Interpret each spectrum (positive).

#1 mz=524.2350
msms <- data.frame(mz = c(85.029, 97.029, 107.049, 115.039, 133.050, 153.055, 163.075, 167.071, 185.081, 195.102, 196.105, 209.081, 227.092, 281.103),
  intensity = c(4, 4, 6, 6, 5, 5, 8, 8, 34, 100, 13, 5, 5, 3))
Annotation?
Likely formula C22H34O13 ([M+NH4]+, ion C22H38NO13+). Eluted at 135 s.
Fragment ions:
m/z 107.049 C7H7O+
m/z 115.039 C5H7O3+
m/z 133.050 C5H9O4+
m/z 153.055 C8H9O3+
m/z 163.075 C10H11O2+
m/z 167.071 C9H11O3+
m/z 185.081 C9H13O4+
m/z 195.102 C11H15O3+
m/z 209.081 C11H13O4+
m/z 227.092 C11H15O5+

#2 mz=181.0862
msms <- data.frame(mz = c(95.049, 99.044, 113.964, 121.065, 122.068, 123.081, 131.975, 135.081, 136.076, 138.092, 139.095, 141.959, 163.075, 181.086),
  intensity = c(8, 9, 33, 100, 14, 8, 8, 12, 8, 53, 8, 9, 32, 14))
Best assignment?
Likely formula C10H12O3 ([M+H]+, ion C10H13O3+). Eluted at 136 s.
Possible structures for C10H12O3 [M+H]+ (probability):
3-(3-Methoxyphenyl)propionic acid, COc1cccc(CCC(=O)O)c1: 0.09
COc1ccccc1CCC(=O)O: 0.03
other: 0.88
Fragment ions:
m/z 95.049 C6H7O+ loss of C4H6O2
m/z 99.044 C5H7O2+ loss of C5H6O
m/z 121.065 C8H9O+ loss of C2H4O2
m/z 123.081 C8H11O+ loss of C2H2O2
m/z 135.081 C9H11O+ loss of CH2O2
m/z 163.075 C10H11O2+ loss of H2O
m/z 181.086 precursor

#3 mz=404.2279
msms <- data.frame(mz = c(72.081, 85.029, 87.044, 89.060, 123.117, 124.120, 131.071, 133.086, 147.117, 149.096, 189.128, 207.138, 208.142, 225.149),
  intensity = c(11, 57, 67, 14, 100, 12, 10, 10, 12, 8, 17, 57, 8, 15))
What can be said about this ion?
Likely formula C19H30O8 ([M+NH4]+, ion C19H34NO8+). Class: Prenol lipids. Eluted at 139 s.
Possible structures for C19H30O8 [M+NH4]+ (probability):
CC(=O)C=C(O)C1=C(C)CC(OC2OC(CO)C(O)C(O)C2O)CC1(C)C: 0.23
CC(=O)C=CC12OC1(C)CC(OC1OC(CO)C(O)C(O)C1O)CC2(C)C: 0.08
Sonchuionoside C, CC(=O)C=CC1=C(C)C(O)C(OC2OC(CO)C(O)C(O)C2O)CC1(C)C: 0.06
Citroside A, CC(=O)C=C=C1C(C)(C)CC(O)CC1(C)OC1OC(CO)C(O)C(O)C1O: 0.04
other: 0.59
Fragment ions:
m/z 85.029 C4H5O2+
m/z 87.044 C4H7O2+
m/z 89.060 C4H9O2+
m/z 123.117 C9H15+
m/z 131.071 C6H11O3+
m/z 133.086 C6H13O3+
m/z 147.117 C11H15+
m/z 149.096 C10H13O+
m/z 189.128 C13H17O+
m/z 207.138 C13H19O2+
m/z 225.149 C13H21O3+

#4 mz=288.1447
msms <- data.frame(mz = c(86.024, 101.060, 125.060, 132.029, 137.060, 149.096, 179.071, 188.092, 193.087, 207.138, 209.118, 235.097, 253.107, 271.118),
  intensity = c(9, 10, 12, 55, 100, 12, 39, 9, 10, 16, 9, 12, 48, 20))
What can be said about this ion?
The ion is C13H22NO6+. Eluted at 148 s.
Fragment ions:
m/z 101.060 C5H9O2+
m/z 125.060 C7H9O2+
m/z 137.060 C8H9O2+
m/z 149.096 C10H13O+
m/z 179.071 C10H11O3+
m/z 188.092 C8H14NO4+
m/z 193.087 C11H13O3+ loss of C2H9NO3
m/z 209.118 C12H17O3+ loss of CH5NO3
m/z 235.097 C13H15O4+ loss of 2 H2O + NH3
m/z 253.107 C13H17O5+ loss of H2O + NH3
m/z 271.118 C13H19O6+ loss of NH3

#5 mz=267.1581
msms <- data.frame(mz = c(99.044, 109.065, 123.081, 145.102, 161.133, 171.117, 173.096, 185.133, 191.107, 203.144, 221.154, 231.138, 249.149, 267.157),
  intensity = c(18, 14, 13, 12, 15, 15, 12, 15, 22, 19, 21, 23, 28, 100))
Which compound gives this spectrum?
Not annotated. Eluted at 153 s.

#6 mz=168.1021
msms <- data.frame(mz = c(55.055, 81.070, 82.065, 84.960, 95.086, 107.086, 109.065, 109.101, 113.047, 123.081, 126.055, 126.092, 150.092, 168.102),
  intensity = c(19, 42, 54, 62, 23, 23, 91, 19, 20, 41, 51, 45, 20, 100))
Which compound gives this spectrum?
The ion is C9H14NO2+. Eluted at 157 s.
Fragment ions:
m/z 55.055 C4H7+
m/z 81.070 C6H9+ loss of C3H5NO2
m/z 82.065 C5H8N+ loss of C4H6O2
m/z 95.086 C7H11+ loss of C2H3NO2
m/z 107.086 C8H11+ loss of CH3NO2
m/z 109.065 C7H9O+ loss of C2H5NO
m/z 109.101 C8H13+ loss of CHNO2
m/z 123.081 C8H11O+ loss of CH3NO
m/z 126.055 C6H8NO2+ loss of C3H6
m/z 126.092 C7H12NO+ loss of C2H2O
m/z 150.092 C9H12NO+ loss of H2O
m/z 168.102 precursor

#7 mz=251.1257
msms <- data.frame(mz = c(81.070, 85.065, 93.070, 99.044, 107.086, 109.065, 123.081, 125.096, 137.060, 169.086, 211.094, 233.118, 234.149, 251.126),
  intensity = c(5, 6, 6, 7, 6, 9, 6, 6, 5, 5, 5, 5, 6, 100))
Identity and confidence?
The ion is C12H20NaO4+. Another ion of the same compound would help confirm this. Eluted at 159 s.
Fragment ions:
m/z 81.070 C6H9+
m/z 85.065 C5H9O+
m/z 93.070 C7H9+
m/z 99.044 C5H7O2+
m/z 107.086 C8H11+
m/z 109.065 C7H9O+
m/z 123.081 C8H11O+
m/z 125.096 C8H13O+
m/z 137.060 C8H9O2+
m/z 169.086 C9H13O3+ loss of C3H7NaO
m/z 211.094 C9H16NaO4+ loss of C3H4
m/z 251.126 precursor

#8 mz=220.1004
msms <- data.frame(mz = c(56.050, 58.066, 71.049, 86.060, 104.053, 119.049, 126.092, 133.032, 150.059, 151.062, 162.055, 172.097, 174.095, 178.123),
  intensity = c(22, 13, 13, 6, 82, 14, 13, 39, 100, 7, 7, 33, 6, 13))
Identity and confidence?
Likely formula C9H17NO3S ([M+H]+, ion C9H18NO3S+). Class: Carboxylic acids and derivatives. Eluted at 163 s.
Possible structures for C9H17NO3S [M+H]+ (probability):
Met-C4:0, CCCC(=O)NC(CCSC)C(=O)O: 0.10
other: 0.90
Fragment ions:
m/z 56.050 C3H6N+
m/z 58.066 C3H8N+
m/z 71.049 C4H7O+
m/z 86.060 C4H8NO+
m/z 104.053 C4H10NS+
m/z 119.049 C8H7O+
m/z 126.092 C7H12NO+ loss of C2H6O2S
m/z 133.032 C5H9O2S+ loss of C4H9NO
m/z 150.059 C5H12NO2S+ loss of C4H6O
m/z 172.097 C8H14NO3+ loss of CH4S
m/z 174.095 C8H16NOS+ loss of CH2O2

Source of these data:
Sample origin: Homo sapiens
MS platform: Q Exactive
Study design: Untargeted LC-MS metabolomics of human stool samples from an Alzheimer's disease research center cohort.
Sample: material: stool
Data set: U19 Stanford ADRC Samples
Accession: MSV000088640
